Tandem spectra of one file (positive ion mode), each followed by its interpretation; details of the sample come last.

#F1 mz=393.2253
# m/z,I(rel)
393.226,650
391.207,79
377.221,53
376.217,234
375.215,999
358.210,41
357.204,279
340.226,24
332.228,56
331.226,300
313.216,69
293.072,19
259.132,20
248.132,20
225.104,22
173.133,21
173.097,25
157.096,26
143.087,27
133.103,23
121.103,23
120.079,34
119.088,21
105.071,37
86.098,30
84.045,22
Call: C20H34NaO6+; most likely C20H34O6 as [M+Na]+. No structure assigned. RT = 4.3 min.
Assigned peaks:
  331.226 C19H32NaO3+ loss of CH2O3
  375.215 C20H32NaO5+ loss of H2O
  393.226 C20H34NaO6+ (precursor)

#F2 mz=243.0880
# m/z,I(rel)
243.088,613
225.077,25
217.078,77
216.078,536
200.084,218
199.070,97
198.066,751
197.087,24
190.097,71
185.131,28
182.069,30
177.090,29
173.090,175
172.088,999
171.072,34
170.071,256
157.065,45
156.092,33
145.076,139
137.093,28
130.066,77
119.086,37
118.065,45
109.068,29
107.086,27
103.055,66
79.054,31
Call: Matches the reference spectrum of lumichrome. Formula C12H10N4O2, ion [M+H]+, structure Cc1cc2nc3[nH]c(=O)[nH]c(=O)c3nc2cc1C. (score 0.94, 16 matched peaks). RT = 4.3 min.
Assigned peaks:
  103.055 C8H7+
  118.065 C8H8N+
  130.066 C9H8N+
  145.076 C9H9N2+ loss of C3H2N2O2
  170.071 C10H8N3+ loss of C2H3NO2
  172.088 C10H10N3+ loss of C2HNO2
  198.066 C11H8N3O+ loss of CH3NO
  216.078 C11H10N3O2+ loss of HCN
  243.088 C12H11N4O2+ (precursor)

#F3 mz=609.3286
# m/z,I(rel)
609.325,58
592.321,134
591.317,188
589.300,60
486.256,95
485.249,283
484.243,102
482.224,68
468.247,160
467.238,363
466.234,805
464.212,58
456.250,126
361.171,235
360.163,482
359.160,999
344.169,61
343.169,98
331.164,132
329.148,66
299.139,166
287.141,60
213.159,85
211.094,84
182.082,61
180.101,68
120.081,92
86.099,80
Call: C33H45N4O7+; most likely C33H44N4O7 as [M+H]+. No structure assigned. Likely class: Tetrapyrroles and derivatives. RT = 4.4 min.
Assigned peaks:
  120.081 C8H10N+
  180.101 C10H14NO2+
  182.082 C9H12NO3+
  213.159 C11H21N2O2+
  287.141 C16H19N2O3+
  299.139 C17H19N2O3+
  331.164 C15H25NO7+•
  343.169 C24H23O2+
  359.160 C19H23N2O5+
  361.171 C14H25N4O7+
  456.250 C25H34N3O5+
  466.234 C26H32N3O5+
  484.243 C26H34N3O6+
  591.317 C33H43N4O6+ loss of H2O
  609.325 C33H45N4O7+ (precursor)

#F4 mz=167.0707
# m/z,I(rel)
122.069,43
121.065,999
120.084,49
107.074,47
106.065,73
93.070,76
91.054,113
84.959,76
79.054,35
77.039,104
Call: C9H11O3+; most likely C9H10O3 as [M+H]+. No structure assigned. RT = 4.5 min.
Possible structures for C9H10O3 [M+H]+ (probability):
  3-Methoxyphenylacetic acid, COc1cccc(CC(=O)O)c1 6%
  2-(4-hydroxyphenyl)propionic acid, CC(C(=O)O)c1ccc(O)cc1 6%
  something else 88%
Assigned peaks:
  77.039 C6H5+ loss of C3H6O3
  91.054 C7H7+ loss of C2H4O3
  93.070 C7H9+ loss of C2H2O3
  121.065 C8H9O+ loss of CH2O2

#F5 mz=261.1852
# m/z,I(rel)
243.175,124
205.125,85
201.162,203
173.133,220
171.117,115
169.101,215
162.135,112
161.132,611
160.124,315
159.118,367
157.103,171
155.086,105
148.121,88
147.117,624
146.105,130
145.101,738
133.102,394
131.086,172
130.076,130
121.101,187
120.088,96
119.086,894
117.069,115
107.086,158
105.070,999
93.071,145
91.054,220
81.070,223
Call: Ion formula C17H25O2+; adduct and structure open. RT = 4.5 min.
Assigned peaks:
  81.070 C6H9+
  91.054 C7H7+
  105.070 C8H9+
  107.086 C8H11+
  117.069 C9H9+
  119.086 C9H11+
  121.101 C9H13+
  131.086 C10H11+
  133.102 C10H13+
  145.101 C11H13+
  147.117 C11H15+
  159.118 C12H15+
  161.132 C12H17+
  171.117 C13H15+ loss of C4H10O2
  173.133 C13H17+ loss of C4H8O2
  243.175 C17H23O+ loss of H2O

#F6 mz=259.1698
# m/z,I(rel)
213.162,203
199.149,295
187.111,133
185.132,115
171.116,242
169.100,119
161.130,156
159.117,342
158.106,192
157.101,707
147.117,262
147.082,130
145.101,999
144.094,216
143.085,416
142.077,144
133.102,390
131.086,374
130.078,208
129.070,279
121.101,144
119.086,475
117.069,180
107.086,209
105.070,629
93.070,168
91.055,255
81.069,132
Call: Ion formula C17H23O2+; adduct and structure open. RT = 4.6 min.
Assigned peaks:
  81.069 C6H9+
  91.055 C7H7+
  93.070 C7H9+
  105.070 C8H9+
  107.086 C8H11+
  119.086 C9H11+
  121.101 C9H13+
  129.070 C10H9+
  130.078 C10H10+•
  131.086 C10H11+
  133.102 C10H13+
  142.077 C11H10+•
  144.094 C11H12+•
  145.101 C11H13+
  147.117 C11H15+
  157.101 C12H13+
  159.117 C12H15+
  171.116 C13H15+ loss of C4H8O2
  185.132 C14H17+ loss of C3H6O2
  199.149 C15H19+ loss of C2H4O2

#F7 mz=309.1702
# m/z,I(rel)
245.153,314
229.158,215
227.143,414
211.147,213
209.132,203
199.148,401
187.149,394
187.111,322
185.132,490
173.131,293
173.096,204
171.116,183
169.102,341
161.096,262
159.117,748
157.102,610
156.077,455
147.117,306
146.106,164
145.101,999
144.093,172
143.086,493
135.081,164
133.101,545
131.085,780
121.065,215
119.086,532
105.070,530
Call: C17H25O5+; most likely C17H24O5 as [M+H]+. No structure assigned. RT = 4.8 min.
Possible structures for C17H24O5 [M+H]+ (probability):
  CC12C(=O)OC3CC4C(O)CCCC4C4(CCC1(O)OC4)C32 8%
  C=CCC1C(=O)OC2OC3(C)CCC4C(C)CCC1C24OO3 6%
  something else 86%
Assigned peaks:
  105.070 C8H9+
  119.086 C9H11+
  121.065 C8H9O+
  131.085 C10H11+
  133.101 C10H13+
  135.081 C9H11O+
  143.086 C11H11+
  144.093 C11H12+•
  145.101 C11H13+
  147.117 C11H15+
  157.102 C12H13+
  159.117 C12H15+
  161.096 C11H13O+
  171.116 C13H15+
  173.096 C12H13O+
  185.132 C14H17+
  187.111 C13H15O+
  187.149 C14H19+
  199.148 C15H19+
  209.132 C16H17+
  227.143 C16H19O+ loss of CH6O4
  245.153 C16H21O2+ loss of CH2O2 + H2O

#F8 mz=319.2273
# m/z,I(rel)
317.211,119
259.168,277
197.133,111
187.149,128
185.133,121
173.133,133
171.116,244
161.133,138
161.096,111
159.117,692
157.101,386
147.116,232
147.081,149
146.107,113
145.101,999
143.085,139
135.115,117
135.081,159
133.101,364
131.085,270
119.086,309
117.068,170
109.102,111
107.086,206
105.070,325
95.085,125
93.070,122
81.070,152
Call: C20H31O3+; most likely C20H30O3 as [M+H]+. No structure assigned. RT = 4.8 min.
Assigned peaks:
  81.070 C6H9+
  93.070 C7H9+
  95.085 C7H11+
  105.070 C8H9+
  107.086 C8H11+
  109.102 C8H13+
  119.086 C9H11+
  133.101 C10H13+
  135.081 C9H11O+
  143.085 C11H11+
  145.101 C11H13+
  147.081 C10H11O+
  157.101 C12H13+
  159.117 C12H15+
  161.096 C11H13O+
  161.133 C12H17+
  171.116 C13H15+
  173.133 C13H17+
  185.133 C14H17+
  187.149 C14H19+

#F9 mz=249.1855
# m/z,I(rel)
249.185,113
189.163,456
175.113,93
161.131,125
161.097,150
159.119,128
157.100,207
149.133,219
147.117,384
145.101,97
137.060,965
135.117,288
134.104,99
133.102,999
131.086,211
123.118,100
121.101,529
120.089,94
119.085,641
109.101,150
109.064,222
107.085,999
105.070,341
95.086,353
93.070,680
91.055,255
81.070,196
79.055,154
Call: Ion formula C16H25O2+; adduct and structure open. RT = 4.9 min.
Assigned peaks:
  79.055 C6H7+
  81.070 C6H9+
  91.055 C7H7+
  93.070 C7H9+
  95.086 C7H11+
  105.070 C8H9+
  107.085 C8H11+
  109.101 C8H13+
  119.085 C9H11+
  121.101 C9H13+
  123.118 C9H15+
  131.086 C10H11+
  133.102 C10H13+
  135.117 C10H15+
  137.060 C8H9O2+
  145.101 C11H13+
  147.117 C11H15+
  149.133 C11H17+
  175.113 C12H15O+ loss of C4H10O
  189.163 C14H21+ loss of C2H4O2
  249.185 C16H25O2+ (precursor)

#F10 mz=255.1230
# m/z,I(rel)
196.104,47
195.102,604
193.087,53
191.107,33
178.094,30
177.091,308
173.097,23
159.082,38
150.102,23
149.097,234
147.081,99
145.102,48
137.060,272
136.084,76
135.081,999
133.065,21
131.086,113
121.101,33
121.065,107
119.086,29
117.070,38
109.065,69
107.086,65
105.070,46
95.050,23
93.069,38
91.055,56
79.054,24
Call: C13H19O5+; most likely C13H18O5 as [M+H]+. No structure assigned. RT = 4.9 min.
Possible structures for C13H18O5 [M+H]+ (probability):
  3,4-dimethyl-5-carboxyethyl-2-furanbutanoic acid, Cc1c(CCCC(=O)O)oc(CCC(=O)O)c1C 26%
  4-methyl-5-carboxyethyl-2-furanpentanoic acid, Cc1cc(CCCCC(=O)O)oc1CCC(=O)O 11%
  CC1CCC2CC(=O)OC3OC4CCC1C23OO4 9%
  CC12CCC3CCCC4CC(=O)OC(O1)C34OO2 5%
  CC12OCCC3(CCCC4CC(=O)OCC43O1)O2 4%
  something else 45%
Assigned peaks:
  91.055 C7H7+
  105.070 C8H9+
  107.086 C8H11+
  109.065 C7H9O+
  121.065 C8H9O+
  131.086 C10H11+
  135.081 C9H11O+
  137.060 C8H9O2+
  145.102 C11H13+
  147.081 C10H11O+
  149.097 C10H13O+
  177.091 C11H13O2+ loss of C2H6O3
  193.087 C11H13O3+ loss of C2H6O2
  195.102 C11H15O3+ loss of C2H4O2

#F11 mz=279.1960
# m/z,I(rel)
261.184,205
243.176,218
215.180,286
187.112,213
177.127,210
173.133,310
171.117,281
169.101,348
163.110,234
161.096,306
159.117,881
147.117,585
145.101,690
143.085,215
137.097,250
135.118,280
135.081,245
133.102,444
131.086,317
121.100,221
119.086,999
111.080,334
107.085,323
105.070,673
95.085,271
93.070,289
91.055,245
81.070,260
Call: Ion formula C17H27O3+; adduct and structure open. RT = 5.0 min.
Assigned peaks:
  81.070 C6H9+
  91.055 C7H7+
  93.070 C7H9+
  95.085 C7H11+
  105.070 C8H9+
  107.085 C8H11+
  111.080 C7H11O+
  119.086 C9H11+
  121.100 C9H13+
  131.086 C10H11+
  133.102 C10H13+
  135.081 C9H11O+
  135.118 C10H15+
  137.097 C9H13O+
  143.085 C11H11+
  145.101 C11H13+
  147.117 C11H15+
  159.117 C12H15+
  161.096 C11H13O+
  173.133 C13H17+
  177.127 C12H17O+
  215.180 C16H23+ loss of CH2O2 + H2O

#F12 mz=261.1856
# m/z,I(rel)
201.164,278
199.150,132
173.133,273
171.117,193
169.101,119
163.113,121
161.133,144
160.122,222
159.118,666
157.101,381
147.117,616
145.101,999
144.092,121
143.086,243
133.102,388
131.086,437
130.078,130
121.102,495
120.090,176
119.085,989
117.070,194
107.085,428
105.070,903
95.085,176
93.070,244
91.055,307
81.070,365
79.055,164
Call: Ion formula C17H25O2+; adduct and structure open. Co-elutes with F11, which gives this ion as a fragment: possibly formed in the source. RT = 5.0 min.
Assigned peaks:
  79.055 C6H7+
  81.070 C6H9+
  91.055 C7H7+
  93.070 C7H9+
  95.085 C7H11+
  105.070 C8H9+
  107.085 C8H11+
  117.070 C9H9+
  119.085 C9H11+
  121.102 C9H13+
  130.078 C10H10+•
  131.086 C10H11+
  133.102 C10H13+
  143.086 C11H11+
  145.101 C11H13+
  147.117 C11H15+
  157.101 C12H13+
  159.118 C12H15+
  161.133 C12H17+
  163.113 C11H15O+ loss of C6H10O
  171.117 C13H15+ loss of C4H10O2
  173.133 C13H17+ loss of C4H8O2
  201.164 C15H21+ loss of C2H4O2

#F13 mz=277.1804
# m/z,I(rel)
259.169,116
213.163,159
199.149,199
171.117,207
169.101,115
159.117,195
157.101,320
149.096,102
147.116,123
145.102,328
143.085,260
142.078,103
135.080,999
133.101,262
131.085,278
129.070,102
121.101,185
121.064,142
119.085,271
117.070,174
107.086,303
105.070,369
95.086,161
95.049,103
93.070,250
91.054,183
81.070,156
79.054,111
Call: Ion formula C17H25O3+; adduct and structure open. RT = 5.1 min.
Assigned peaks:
  79.054 C6H7+
  81.070 C6H9+
  91.054 C7H7+
  93.070 C7H9+
  95.049 C6H7O+
  95.086 C7H11+
  105.070 C8H9+
  107.086 C8H11+
  117.070 C9H9+
  119.085 C9H11+
  121.064 C8H9O+
  121.101 C9H13+
  129.070 C10H9+
  131.085 C10H11+
  133.101 C10H13+
  135.080 C9H11O+
  142.078 C11H10+•
  143.085 C11H11+
  145.102 C11H13+
  147.116 C11H15+
  149.096 C10H13O+
  157.101 C12H13+
  159.117 C12H15+
  171.117 C13H15+
  199.149 C15H19+ loss of C2H6O3
  213.163 C16H21+ loss of CH2O2 + H2O
  259.169 C17H23O2+ loss of H2O

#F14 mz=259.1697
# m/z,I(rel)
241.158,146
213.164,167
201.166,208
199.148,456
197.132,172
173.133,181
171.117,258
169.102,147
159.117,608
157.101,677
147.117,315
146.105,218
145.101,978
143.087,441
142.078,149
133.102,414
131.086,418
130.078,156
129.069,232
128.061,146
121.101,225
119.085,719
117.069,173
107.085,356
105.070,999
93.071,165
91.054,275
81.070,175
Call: Ion formula C17H23O2+; adduct and structure open. RT = 5.1 min.
Assigned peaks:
  81.070 C6H9+
  91.054 C7H7+
  93.071 C7H9+
  105.070 C8H9+
  107.085 C8H11+
  117.069 C9H9+
  119.085 C9H11+
  121.101 C9H13+
  128.061 C10H8+•
  129.069 C10H9+
  130.078 C10H10+•
  131.086 C10H11+
  133.102 C10H13+
  142.078 C11H10+•
  145.101 C11H13+
  147.117 C11H15+
  157.101 C12H13+
  159.117 C12H15+
  169.102 C13H13+ loss of C4H10O2
  171.117 C13H15+ loss of C4H8O2
  173.133 C13H17+ loss of C4H6O2
  197.132 C15H17+ loss of C2H6O2
  199.148 C15H19+ loss of C2H4O2
  213.164 C16H21+ loss of CH2O2

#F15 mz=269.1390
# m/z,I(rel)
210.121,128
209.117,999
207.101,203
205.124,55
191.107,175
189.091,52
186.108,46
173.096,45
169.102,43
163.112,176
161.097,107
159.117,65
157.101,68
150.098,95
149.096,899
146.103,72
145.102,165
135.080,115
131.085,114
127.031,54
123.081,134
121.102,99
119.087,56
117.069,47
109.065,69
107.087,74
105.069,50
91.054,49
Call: C14H21O5+; most likely C14H20O5 as [M+H]+. No structure assigned. RT = 5.1 min.
Possible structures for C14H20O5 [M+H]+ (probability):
  3,4-dimethyl-5-carboxyethyl-2-furanpentanoic acid, Cc1c(CCCCC(=O)O)oc(CCC(=O)O)c1C 38%
  CC(=O)C1CCC(C)C2CCC3(C)OOC12C(=O)O3 10%
  2-[2-(carboxymethyl)-5-hydroxy-2-adamantyl]acetic acid, O=C(O)CC1(CC(=O)O)C2CC3CC1CC(O)(C3)C2 5%
  CC1CCC2CC(=O)OC3OC4(C)CCC1C23OO4 4%
  something else 43%
Assigned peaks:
  91.054 C7H7+
  105.069 C8H9+
  107.087 C8H11+
  109.065 C7H9O+
  121.102 C9H13+
  123.081 C8H11O+
  131.085 C10H11+
  135.080 C9H11O+
  145.102 C11H13+
  149.096 C10H13O+
  157.101 C12H13+
  159.117 C12H15+
  161.097 C11H13O+
  163.112 C11H15O+
  169.102 C13H13+
  173.096 C12H13O+ loss of C2H8O4
  189.091 C12H13O2+ loss of C2H8O3
  191.107 C12H15O2+ loss of C2H6O3
  207.101 C12H15O3+ loss of C2H6O2
  209.117 C12H17O3+ loss of C2H4O2

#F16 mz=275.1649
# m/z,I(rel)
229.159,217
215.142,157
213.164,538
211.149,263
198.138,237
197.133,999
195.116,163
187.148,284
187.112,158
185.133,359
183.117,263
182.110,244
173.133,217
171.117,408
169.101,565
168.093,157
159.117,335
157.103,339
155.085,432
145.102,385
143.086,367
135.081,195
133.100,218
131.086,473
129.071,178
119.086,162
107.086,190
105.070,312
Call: Ion formula C17H23O3+; adduct and structure open. RT = 5.1 min.
Assigned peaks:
  105.070 C8H9+
  107.086 C8H11+
  119.086 C9H11+
  129.071 C10H9+
  131.086 C10H11+
  133.100 C10H13+
  135.081 C9H11O+
  143.086 C11H11+
  145.102 C11H13+
  155.085 C12H11+
  159.117 C12H15+
  169.101 C13H13+
  171.117 C13H15+
  173.133 C13H17+
  182.110 C14H14+•
  183.117 C14H15+ loss of C3H8O3
  185.133 C14H17+ loss of C3H6O3
  187.112 C13H15O+ loss of C4H8O2
  187.148 C14H19+ loss of C3H4O3
  195.116 C15H15+ loss of C2H8O3
  197.133 C15H17+ loss of C2H6O3
  211.149 C16H19+ loss of CH2O2 + H2O
  213.164 C16H21+ loss of CH2O3
  215.142 C15H19O+ loss of C2H4O2
  229.159 C16H21O+ loss of CH2O2

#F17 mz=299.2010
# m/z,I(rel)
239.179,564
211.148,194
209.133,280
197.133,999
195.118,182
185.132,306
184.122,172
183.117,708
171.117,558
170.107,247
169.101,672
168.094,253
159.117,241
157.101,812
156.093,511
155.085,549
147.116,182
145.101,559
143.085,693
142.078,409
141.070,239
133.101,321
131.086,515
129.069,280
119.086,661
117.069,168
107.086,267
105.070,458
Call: Ion formula C20H27O2+; adduct and structure open. RT = 5.2 min.
Assigned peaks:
  105.070 C8H9+
  107.086 C8H11+
  117.069 C9H9+
  119.086 C9H11+
  131.086 C10H11+
  133.101 C10H13+
  141.070 C11H9+
  142.078 C11H10+•
  143.085 C11H11+
  145.101 C11H13+
  147.116 C11H15+
  155.085 C12H11+
  156.093 C12H12+•
  157.101 C12H13+
  159.117 C12H15+
  168.094 C13H12+•
  169.101 C13H13+
  171.117 C13H15+
  183.117 C14H15+
  195.118 C15H15+
  197.133 C15H17+
  209.133 C16H17+ loss of C4H10O2
  211.148 C16H19+ loss of C4H8O2
  239.179 C18H23+ loss of C2H4O2

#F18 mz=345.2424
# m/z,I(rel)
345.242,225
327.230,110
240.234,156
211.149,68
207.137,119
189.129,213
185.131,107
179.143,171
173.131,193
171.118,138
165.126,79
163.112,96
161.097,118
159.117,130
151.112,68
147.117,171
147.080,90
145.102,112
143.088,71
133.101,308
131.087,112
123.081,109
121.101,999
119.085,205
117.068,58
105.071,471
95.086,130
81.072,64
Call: Ion formula C22H33O3+; adduct and structure open. RT = 5.4 min.
Assigned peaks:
  95.086 C7H11+
  119.085 C9H11+
  121.101 C9H13+
  123.081 C8H11O+
  133.101 C10H13+
  145.102 C11H13+
  147.117 C11H15+
  151.112 C10H15O+
  159.117 C12H15+
  161.097 C11H13O+
  163.112 C11H15O+
  171.118 C13H15+
  179.143 C12H19O+
  189.129 C13H17O+
  211.149 C16H19+
  345.242 C22H33O3+ (precursor)

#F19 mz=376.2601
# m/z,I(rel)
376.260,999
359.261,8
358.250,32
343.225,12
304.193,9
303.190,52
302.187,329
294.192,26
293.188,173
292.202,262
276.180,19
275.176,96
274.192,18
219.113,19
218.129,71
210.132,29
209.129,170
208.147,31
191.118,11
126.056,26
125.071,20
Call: Ion formula C21H34N3O3+; adduct and structure open. Likely class: Benzene and substituted derivatives. RT = 5.9 min.
Assigned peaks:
  125.071 C6H9N2O+
  126.056 C6H8NO2+
  209.129 C11H17N2O2+
  218.129 C12H16N3O+
  219.113 C12H15N2O2+
  274.192 C16H24N3O+
  275.176 C16H23N2O2+
  292.202 C16H26N3O2+ loss of C5H8O
  293.188 C16H25N2O3+ loss of C5H9N
  302.187 C17H24N3O2+ loss of C4H10O
  358.250 C21H32N3O2+ loss of H2O
  376.260 C21H34N3O3+ (precursor)

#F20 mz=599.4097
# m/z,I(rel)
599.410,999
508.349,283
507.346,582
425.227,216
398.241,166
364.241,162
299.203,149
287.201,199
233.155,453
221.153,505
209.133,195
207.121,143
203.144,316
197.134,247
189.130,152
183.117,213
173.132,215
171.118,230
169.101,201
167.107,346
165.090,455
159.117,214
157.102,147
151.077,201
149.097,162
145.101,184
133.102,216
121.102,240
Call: Ion formula C40H55O4+; adduct and structure open. Likely class: Prenol lipids. RT = 5.9 min.
Assigned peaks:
  121.102 C9H13+
  145.101 C11H13+
  149.097 C10H13O+
  157.102 C12H13+
  159.117 C12H15+
  167.107 C10H15O2+
  169.101 C13H13+
  171.118 C13H15+
  183.117 C14H15+
  203.144 C14H19O+
  209.133 C16H17+
  221.153 C14H21O2+
  233.155 C15H21O2+
  287.201 C19H27O2+
  364.241 C25H32O2+•
  507.346 C33H47O4+ loss of C7H8
  599.410 C40H55O4+ (precursor)

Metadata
Sample origin: Kyphosus
MS platform: maXis
Run details: material: gut digesta; gut section: hindgut 2; extract: 50% MeOH/H2O; method: polar C18, ESI positive, DDA, maXis HD
Study: Fishgut Samples from Kona June 2019
